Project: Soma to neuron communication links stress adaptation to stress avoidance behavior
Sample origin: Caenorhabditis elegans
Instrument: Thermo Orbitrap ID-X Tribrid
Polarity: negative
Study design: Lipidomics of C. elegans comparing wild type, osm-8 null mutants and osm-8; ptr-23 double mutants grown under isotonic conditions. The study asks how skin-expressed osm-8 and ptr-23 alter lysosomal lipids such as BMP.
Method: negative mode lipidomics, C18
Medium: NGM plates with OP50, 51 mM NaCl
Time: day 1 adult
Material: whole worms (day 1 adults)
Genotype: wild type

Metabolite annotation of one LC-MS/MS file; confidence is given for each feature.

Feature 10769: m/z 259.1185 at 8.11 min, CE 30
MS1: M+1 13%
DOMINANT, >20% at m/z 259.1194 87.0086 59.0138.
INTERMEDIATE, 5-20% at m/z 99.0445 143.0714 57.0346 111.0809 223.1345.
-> Composition C12H19O6-; not identified further.
Fragment ions: m/z 259.1194 C12H19O6- (precursor) | m/z 143.0714 C7H11O3- | m/z 111.0809 C7H11O- | m/z 99.0445 C5H7O2- | m/z 87.0086 C3H3O3- | m/z 59.0138 C2H3O2- | m/z 57.0346 C3H5O-

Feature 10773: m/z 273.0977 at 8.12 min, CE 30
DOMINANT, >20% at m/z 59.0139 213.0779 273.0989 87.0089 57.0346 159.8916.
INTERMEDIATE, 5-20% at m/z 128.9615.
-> Composition C12H17O7-; not identified further.
Fragment ions: m/z 273.0989 C12H17O7- (precursor) | m/z 87.0089 C3H3O3- | m/z 59.0139 C2H3O2- | m/z 57.0346 C3H5O-

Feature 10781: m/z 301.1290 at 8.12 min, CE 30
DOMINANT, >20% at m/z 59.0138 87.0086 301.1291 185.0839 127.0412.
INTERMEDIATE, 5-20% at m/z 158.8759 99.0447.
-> Composition C14H21O7-; not identified further.
Fragment ions: m/z 301.1291 C14H21O7- (precursor) | m/z 99.0447 C5H7O2- | m/z 87.0086 C3H3O3- | m/z 59.0138 C2H3O2-

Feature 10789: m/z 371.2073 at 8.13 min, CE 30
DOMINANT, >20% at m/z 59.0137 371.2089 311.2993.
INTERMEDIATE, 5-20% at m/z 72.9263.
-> Composition C19H31O7-; not identified further.
Fragment ions: m/z 371.2089 C19H31O7- (precursor) | m/z 59.0137 C2H3O2-

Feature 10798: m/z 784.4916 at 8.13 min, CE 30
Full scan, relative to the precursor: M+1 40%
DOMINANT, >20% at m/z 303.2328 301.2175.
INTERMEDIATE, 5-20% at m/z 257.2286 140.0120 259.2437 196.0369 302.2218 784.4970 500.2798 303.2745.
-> phosphatidylethanolamine; PE 20:4_20:5; C45H72NO8P; [M-H]-.
Fragment ions: m/z 784.4970 C45H71NO8P- (precursor) | m/z 303.2328 C20H31O2- | m/z 301.2175 C20H29O2- | m/z 259.2437 C19H31- | m/z 140.0120 C2H7NO4P-

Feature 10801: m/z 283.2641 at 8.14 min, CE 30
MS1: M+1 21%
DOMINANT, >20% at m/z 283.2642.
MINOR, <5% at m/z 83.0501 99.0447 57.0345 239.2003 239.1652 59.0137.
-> Composition C18H35O2-; not identified further. May be an in-source fragment.
Fragment ions: m/z 283.2642 C18H35O2- (precursor) | m/z 99.0447 C5H7O2- | m/z 83.0501 C5H7O- | m/z 59.0137 C2H3O2- | m/z 57.0345 C3H5O-

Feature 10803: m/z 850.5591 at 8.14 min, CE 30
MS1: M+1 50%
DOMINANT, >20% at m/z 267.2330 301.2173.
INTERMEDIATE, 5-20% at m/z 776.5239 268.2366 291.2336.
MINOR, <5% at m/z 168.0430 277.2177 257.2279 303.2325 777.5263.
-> PC 17:1_20:5, C45H78NO8P, [M+CH3COO]-; phosphatidylcholine by its class-specific fragments.
Fragment ions: m/z 776.5239 C44H75NO8P- (C3H6O2 lost) | m/z 301.2173 C20H29O2- | m/z 291.2336 C19H31O2- | m/z 267.2330 C17H31O2- | m/z 168.0430 C4H11NO4P-

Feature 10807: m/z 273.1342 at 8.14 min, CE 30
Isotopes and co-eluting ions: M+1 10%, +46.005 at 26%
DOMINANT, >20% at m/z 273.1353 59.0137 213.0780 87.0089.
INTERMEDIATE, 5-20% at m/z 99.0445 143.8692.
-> Composition C13H21O6-; not identified further.
Fragment ions: m/z 273.1353 C13H21O6- (precursor) | m/z 99.0445 C5H7O2- | m/z 87.0089 C3H3O3- | m/z 59.0137 C2H3O2-

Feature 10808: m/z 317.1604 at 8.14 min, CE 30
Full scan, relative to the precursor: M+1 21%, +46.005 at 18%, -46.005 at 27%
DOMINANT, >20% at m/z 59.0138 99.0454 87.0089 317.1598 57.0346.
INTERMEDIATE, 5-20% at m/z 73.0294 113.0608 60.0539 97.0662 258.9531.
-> Composition C15H25O7-; not identified further.
Fragment ions: m/z 317.1598 C15H25O7- (precursor) | m/z 113.0608 C6H9O2- | m/z 99.0454 C5H7O2- | m/z 97.0662 C6H9O- | m/z 87.0089 C3H3O3- | m/z 73.0294 C3H5O2- | m/z 59.0138 C2H3O2- | m/z 57.0346 C3H5O-

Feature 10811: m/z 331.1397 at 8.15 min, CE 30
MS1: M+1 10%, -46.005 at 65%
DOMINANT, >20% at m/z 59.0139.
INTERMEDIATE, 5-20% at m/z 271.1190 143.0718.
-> Composition C15H23O8-; not identified further.
Fragment ions: m/z 271.1190 C13H19O6- (C2H4O2 lost) | m/z 143.0718 C7H11O3- | m/z 59.0139 C2H3O2-

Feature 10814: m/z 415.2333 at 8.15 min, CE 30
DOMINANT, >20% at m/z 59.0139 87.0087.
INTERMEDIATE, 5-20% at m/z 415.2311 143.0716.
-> Composition C21H35O8-; not identified further.
Fragment ions: m/z 415.2311 C21H35O8- (precursor) | m/z 143.0716 C7H11O3- | m/z 87.0087 C3H3O3- | m/z 59.0139 C2H3O2-

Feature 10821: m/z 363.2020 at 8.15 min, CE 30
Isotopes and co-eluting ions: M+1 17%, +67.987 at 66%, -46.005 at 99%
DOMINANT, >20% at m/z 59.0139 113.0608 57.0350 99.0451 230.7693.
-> Composition C17H31O8-; not identified further.
Fragment ions: m/z 113.0608 C6H9O2- | m/z 99.0451 C5H7O2- | m/z 59.0139 C2H3O2- | m/z 57.0350 C3H5O-
